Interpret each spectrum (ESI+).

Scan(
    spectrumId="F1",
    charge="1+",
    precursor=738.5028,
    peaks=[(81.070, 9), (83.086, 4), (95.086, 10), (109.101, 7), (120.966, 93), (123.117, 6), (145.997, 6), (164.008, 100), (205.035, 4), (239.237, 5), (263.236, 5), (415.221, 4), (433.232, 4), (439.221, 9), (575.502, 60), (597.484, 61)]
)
Ion C39H74NNaO8P+, likely [M+Na]+ of C39H74NO8P; structure open. Class: Glycerophospholipids. Estimated probability 0.94. Retention time: 6.9 min. CE 30.
Peak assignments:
  81.070 C6H9+
  83.086 C6H11+
  95.086 C7H11+
  109.101 C8H13+
  123.117 C9H15+
  145.997 C2H6NNaO3P+
  164.008 C2H8NNaO4P+
  239.237 C16H31O+
  263.236 C18H31O+
  415.221 C19H37NaO6P+
  433.232 C19H39NaO7P+
  439.221 C21H37NaO6P+
  597.484 C37H66NaO4+

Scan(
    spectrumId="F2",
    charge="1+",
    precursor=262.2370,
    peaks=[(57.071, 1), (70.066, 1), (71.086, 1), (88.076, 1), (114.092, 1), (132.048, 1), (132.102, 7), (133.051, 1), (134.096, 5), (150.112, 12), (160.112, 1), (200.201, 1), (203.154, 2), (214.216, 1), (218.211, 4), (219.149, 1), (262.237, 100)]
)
Composition C14H32NO3+; not identified further. Class: Organonitrogen compounds. Estimated probability 0.96. Retention time: 6.9 min. CE 30.
Peak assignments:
  57.071 C4H9+
  70.066 C4H8N+
  71.086 C5H11+
  88.076 C4H10NO+
  114.092 C6H12NO+
  132.102 C6H14NO2+
  150.112 C6H16NO3+
  200.201 C12H26NO+ (C2H6O2 lost)
  214.216 C13H28NO+ (CH4O2 lost)
  218.211 C12H28NO2+ (C2H4O lost)
  262.237 C14H32NO3+ (precursor)

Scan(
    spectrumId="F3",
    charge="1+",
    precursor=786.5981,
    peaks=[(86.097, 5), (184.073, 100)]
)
Composition C44H85NO8P+; not identified further. Class: Glycerophospholipids. Estimated probability 1.00. Retention time: 7.4 min. CE 30.
Peak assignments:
  86.097 C5H12N+
  184.073 C5H15NO4P+

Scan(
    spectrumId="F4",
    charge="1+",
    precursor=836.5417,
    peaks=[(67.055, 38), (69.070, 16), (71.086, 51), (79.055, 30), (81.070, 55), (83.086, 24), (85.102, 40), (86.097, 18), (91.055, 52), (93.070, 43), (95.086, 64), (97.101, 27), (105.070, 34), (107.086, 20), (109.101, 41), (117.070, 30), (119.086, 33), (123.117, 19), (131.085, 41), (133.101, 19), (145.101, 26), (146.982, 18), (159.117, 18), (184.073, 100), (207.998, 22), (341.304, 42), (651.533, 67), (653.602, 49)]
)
Ion C46H79NO10P+, likely [M+H]+ of C46H78NO10P; structure open. Class: Glycerophospholipids. Estimated probability 0.95. Retention time: 7.5 min. CE 30.
Peak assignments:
  67.055 C5H7+
  69.070 C5H9+
  71.086 C5H11+
  79.055 C6H7+
  81.070 C6H9+
  83.086 C6H11+
  85.102 C6H13+
  86.097 C5H12N+
  91.055 C7H7+
  93.070 C7H9+
  95.086 C7H11+
  97.101 C7H13+
  105.070 C8H9+
  107.086 C8H11+
  109.101 C8H13+
  117.070 C9H9+
  119.086 C9H11+
  123.117 C9H15+
  131.085 C10H11+
  133.101 C10H13+
  145.101 C11H13+
  159.117 C12H15+
  184.073 C5H15NO4P+
  341.304 C21H41O3+

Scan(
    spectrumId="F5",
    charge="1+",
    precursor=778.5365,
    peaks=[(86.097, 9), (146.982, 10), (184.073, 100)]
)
Composition C42H78NNaO8P+; not identified further. Class: Glycerophospholipids. Another ion of the same compound would help confirm this. Estimated probability 0.95. Retention time: 7.4 min. CE 30.
Peak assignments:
  86.097 C5H12N+
  146.982 C2H5NaO4P+

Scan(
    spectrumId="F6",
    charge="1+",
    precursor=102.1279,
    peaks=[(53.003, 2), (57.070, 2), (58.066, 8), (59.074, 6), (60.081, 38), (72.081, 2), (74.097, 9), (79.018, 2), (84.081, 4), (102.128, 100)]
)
Composition C6H16N+; not identified further. Class: Organonitrogen compounds. Estimated probability 1.00. Retention time: 7.1 min. CE 30.
Peak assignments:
  57.070 C4H9+ (C2H7N lost)
  58.066 C3H8N+ (C3H8 lost)
  60.081 C3H10N+ (C3H6 lost)
  72.081 C4H10N+ (C2H6 lost)
  74.097 C4H12N+ (C2H4 lost)
  102.128 C6H16N+ (precursor)

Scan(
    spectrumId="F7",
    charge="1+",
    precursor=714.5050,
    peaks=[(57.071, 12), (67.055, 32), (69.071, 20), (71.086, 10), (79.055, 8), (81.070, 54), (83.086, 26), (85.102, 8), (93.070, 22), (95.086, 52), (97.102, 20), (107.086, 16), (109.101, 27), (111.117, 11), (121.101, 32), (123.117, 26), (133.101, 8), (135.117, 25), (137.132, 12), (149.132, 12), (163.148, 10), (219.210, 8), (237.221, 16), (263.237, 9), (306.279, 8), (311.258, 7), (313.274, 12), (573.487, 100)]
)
Level 3: PE 34:3 | C39H72NO8P | [M+H]+. Only the total of carbons and double bonds is known. Retention time: 6.8 min. CE 30.
Peak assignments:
  57.071 C4H9+
  67.055 C5H7+
  69.071 C5H9+
  71.086 C5H11+
  79.055 C6H7+
  81.070 C6H9+
  83.086 C6H11+
  85.102 C6H13+
  93.070 C7H9+
  95.086 C7H11+
  97.102 C7H13+
  107.086 C8H11+
  109.101 C8H13+
  111.117 C8H15+
  121.101 C9H13+
  123.117 C9H15+
  133.101 C10H13+
  135.117 C10H15+
  137.132 C10H17+
  149.132 C11H17+
  163.148 C12H19+
  219.210 C16H27+
  237.221 C16H29O+
  263.237 C18H31O+
  306.279 C20H36NO+
  311.258 C19H35O3+
  313.274 C19H37O3+
  573.487 C37H65O4+

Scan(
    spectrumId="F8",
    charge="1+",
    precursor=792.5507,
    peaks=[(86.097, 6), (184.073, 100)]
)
Best ion formula, uncertain: C45H79NO8P+. Retention time: 7.4 min. CE 30.
Peak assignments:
  86.097 C5H12N+
  184.073 C5H15NO4P+

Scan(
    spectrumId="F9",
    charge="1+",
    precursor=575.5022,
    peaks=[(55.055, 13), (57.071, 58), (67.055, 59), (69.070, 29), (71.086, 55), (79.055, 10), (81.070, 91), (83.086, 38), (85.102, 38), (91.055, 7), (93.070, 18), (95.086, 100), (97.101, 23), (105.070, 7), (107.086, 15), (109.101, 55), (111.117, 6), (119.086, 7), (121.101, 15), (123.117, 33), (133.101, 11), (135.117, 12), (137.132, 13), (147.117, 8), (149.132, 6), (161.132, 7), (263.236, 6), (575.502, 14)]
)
Composition C37H67O4+; not identified further. Class: Glycerolipids. Estimated probability 1.00. Retention time: 6.9 min. CE 30.
Peak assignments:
  55.055 C4H7+
  57.071 C4H9+
  67.055 C5H7+
  69.070 C5H9+
  71.086 C5H11+
  79.055 C6H7+
  81.070 C6H9+
  83.086 C6H11+
  85.102 C6H13+
  91.055 C7H7+
  93.070 C7H9+
  95.086 C7H11+
  97.101 C7H13+
  105.070 C8H9+
  107.086 C8H11+
  109.101 C8H13+
  111.117 C8H15+
  119.086 C9H11+
  121.101 C9H13+
  123.117 C9H15+
  133.101 C10H13+
  135.117 C10H15+
  137.132 C10H17+
  147.117 C11H15+
  149.132 C11H17+
  161.132 C12H17+
  263.236 C18H31O+
  575.502 C37H67O4+ (precursor)

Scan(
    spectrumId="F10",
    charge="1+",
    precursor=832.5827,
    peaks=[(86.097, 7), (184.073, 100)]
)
Composition C46H84NNaO8P+; not identified further. Another ion of the same compound would help confirm this. Estimated probability 0.92. Retention time: 7.0 min. CE 30.
Peak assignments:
  86.097 C5H12N+

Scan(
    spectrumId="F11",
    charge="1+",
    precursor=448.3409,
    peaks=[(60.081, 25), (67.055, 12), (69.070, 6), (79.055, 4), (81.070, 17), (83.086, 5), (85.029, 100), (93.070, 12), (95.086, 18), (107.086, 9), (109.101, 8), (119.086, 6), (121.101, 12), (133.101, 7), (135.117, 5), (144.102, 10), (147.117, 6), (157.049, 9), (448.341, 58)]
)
Composition C27H46NO4+; not identified further. Class: Fatty Acyls. Estimated probability 1.00. Retention time: 7.7 min. CE 30.
Peak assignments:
  60.081 C3H10N+
  67.055 C5H7+
  69.070 C5H9+
  79.055 C6H7+
  81.070 C6H9+
  83.086 C6H11+
  85.029 C4H5O2+
  93.070 C7H9+
  95.086 C7H11+
  107.086 C8H11+
  109.101 C8H13+
  119.086 C9H11+
  121.101 C9H13+
  133.101 C10H13+
  135.117 C10H15+
  144.102 C7H14NO2+
  147.117 C11H15+
  157.049 C7H9O4+
  448.341 C27H46NO4+ (precursor)

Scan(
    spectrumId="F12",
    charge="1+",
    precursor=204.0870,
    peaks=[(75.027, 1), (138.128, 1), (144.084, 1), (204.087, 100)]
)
Composition C9H18NS2+; not identified further. Estimated probability 0.94. Retention time: 7.0 min. CE 30.
Peak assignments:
  75.027 C3H7S+
  138.128 C9H16N+ (H2S2 lost)
  144.084 C7H14NS+ (C2H4S lost)
  204.087 C9H18NS2+ (precursor)
Candidates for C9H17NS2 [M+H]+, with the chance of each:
  CC1SC(C)N2CCCCC2S1: 0.14
  not listed: 0.86

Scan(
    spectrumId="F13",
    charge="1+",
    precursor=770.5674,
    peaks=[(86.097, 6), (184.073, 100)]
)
Ion C43H81NO8P+, likely [M+H]+ of C43H80NO8P; structure open. Estimated probability 0.98. Retention time: 7.4 min. CE 30.
Peak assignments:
  86.097 C5H12N+
  184.073 C5H15NO4P+

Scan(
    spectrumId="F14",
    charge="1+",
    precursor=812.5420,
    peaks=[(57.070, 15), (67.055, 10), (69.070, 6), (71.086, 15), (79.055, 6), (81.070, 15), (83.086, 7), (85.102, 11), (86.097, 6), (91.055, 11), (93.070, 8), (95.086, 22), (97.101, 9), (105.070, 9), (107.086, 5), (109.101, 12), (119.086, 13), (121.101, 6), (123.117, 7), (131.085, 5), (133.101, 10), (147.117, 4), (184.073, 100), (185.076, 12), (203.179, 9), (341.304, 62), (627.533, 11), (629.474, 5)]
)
Ion C44H79NO10P+, likely [M+H]+ of C44H78NO10P; structure open. Class: Glycerophospholipids. Estimated probability 0.96. Retention time: 7.5 min. CE 30.
Peak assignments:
  57.070 C4H9+
  67.055 C5H7+
  69.070 C5H9+
  71.086 C5H11+
  79.055 C6H7+
  81.070 C6H9+
  83.086 C6H11+
  85.102 C6H13+
  86.097 C5H12N+
  91.055 C7H7+
  93.070 C7H9+
  95.086 C7H11+
  97.101 C7H13+
  105.070 C8H9+
  107.086 C8H11+
  109.101 C8H13+
  119.086 C9H11+
  121.101 C9H13+
  123.117 C9H15+
  131.085 C10H11+
  133.101 C10H13+
  147.117 C11H15+
  184.073 C5H15NO4P+
  203.179 C15H23+
  341.304 C21H41O3+
  629.474 C32H70O9P+

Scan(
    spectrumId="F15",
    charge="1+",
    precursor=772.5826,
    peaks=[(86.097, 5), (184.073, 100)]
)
Composition C43H83NO8P+; not identified further. Class: Glycerophospholipids. Estimated probability 1.00. Retention time: 7.4 min. CE 30.
Peak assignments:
  86.097 C5H12N+
  184.073 C5H15NO4P+

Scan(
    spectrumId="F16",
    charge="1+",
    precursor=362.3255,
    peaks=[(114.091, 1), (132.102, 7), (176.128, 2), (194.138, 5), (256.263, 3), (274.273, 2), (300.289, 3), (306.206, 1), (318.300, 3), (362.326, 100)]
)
Composition C20H44NO4+; not identified further. Class: Organooxygen compounds. Estimated probability 1.00. Retention time: 6.7 min. CE 30.
Peak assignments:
  114.091 C6H12NO+
  132.102 C6H14NO2+
  176.128 C8H18NO3+
  194.138 C8H20NO4+
  256.263 C16H34NO+
  274.273 C16H36NO2+ (C4H8O2 lost)
  300.289 C18H38NO2+ (C2H6O2 lost)
  318.300 C18H40NO3+ (C2H4O lost)
  362.326 C20H44NO4+ (precursor)

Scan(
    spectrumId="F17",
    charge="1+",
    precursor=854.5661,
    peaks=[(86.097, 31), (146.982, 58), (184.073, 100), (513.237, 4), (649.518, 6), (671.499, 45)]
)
Composition C48H82NNaO8P+; not identified further. Class: Glycerophospholipids. Another ion of the same compound would help confirm this. Estimated probability 0.97. Retention time: 7.3 min. CE 30.
Peak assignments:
  86.097 C5H12N+
  146.982 C2H5NaO4P+
  513.237 C27H39NaO6P+

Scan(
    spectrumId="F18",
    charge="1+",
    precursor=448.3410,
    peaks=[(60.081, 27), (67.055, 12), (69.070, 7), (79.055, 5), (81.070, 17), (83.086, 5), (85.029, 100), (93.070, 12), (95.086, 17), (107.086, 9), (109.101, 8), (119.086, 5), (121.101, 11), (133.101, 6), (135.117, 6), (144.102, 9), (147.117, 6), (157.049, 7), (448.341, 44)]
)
Composition C27H46NO4+; not identified further. Class: Fatty Acyls. Estimated probability 1.00. Retention time: 7.3 min. CE 30.
Peak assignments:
  60.081 C3H10N+
  67.055 C5H7+
  69.070 C5H9+
  79.055 C6H7+
  81.070 C6H9+
  83.086 C6H11+
  85.029 C4H5O2+
  93.070 C7H9+
  95.086 C7H11+
  107.086 C8H11+
  109.101 C8H13+
  119.086 C9H11+
  121.101 C9H13+
  133.101 C10H13+
  135.117 C10H15+
  144.102 C7H14NO2+
  147.117 C11H15+
  157.049 C7H9O4+
  448.341 C27H46NO4+ (precursor)

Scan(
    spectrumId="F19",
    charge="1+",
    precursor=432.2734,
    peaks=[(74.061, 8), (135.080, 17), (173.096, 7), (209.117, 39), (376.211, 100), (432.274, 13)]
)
Composition C25H38NO5+; not identified further. Class: Benzene and substituted derivatives. Estimated probability 1.00. Retention time: 6.9 min. CE 30.
Peak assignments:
  74.061 C3H8NO+
  135.080 C9H11O+
  173.096 C12H13O+
  209.117 C12H17O3+
  376.211 C21H30NO5+ (C4H8 lost)
  432.274 C25H38NO5+ (precursor)

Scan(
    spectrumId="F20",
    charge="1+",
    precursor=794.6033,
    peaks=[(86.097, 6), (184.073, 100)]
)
ether phosphatidylcholine; PC O-38:5; C46H84NO7P; [M+H]+. Retention time: 7.1 min. CE 30.
Peak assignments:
  86.097 C5H12N+
  184.073 C5H15NO4P+

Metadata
Species: Mus musculus
Mass spectrometer: Thermo Q Exactive HF-X Orbitrap
Study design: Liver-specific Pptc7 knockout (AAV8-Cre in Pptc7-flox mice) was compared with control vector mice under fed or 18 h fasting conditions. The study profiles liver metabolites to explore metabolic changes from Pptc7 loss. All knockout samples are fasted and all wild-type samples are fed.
This injection: genotype: hepatic Pptc7 knockout; extract: acetonitrile/methanol/water 4/4/2; method: HILIC positive mode; treatment: fasting 18 h; material: Liver
Study: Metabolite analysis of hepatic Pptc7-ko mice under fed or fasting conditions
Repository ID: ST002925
